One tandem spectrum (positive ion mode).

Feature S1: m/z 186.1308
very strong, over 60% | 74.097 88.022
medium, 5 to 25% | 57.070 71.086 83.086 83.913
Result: Ion formula probably C10H20NS+. Eluted at 3.9 min.
Peak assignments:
  57.070 = C4H9+ (loss of C6H11NS)
  71.086 = C5H11+ (loss of C5H9NS)
  74.097 = C4H12N+ (loss of C6H8S)
  83.086 = C6H11+ (loss of C4H9NS)
  88.022 = C3H6NS+ (loss of C7H14)

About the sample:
MS platform: Q Exactive
Study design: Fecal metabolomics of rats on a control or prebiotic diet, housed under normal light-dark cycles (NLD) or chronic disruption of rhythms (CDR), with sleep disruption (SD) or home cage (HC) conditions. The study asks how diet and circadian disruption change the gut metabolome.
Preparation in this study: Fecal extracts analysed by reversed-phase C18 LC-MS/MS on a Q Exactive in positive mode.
This injection: run type: standard
Study: ONR Primary - Rat - fecal
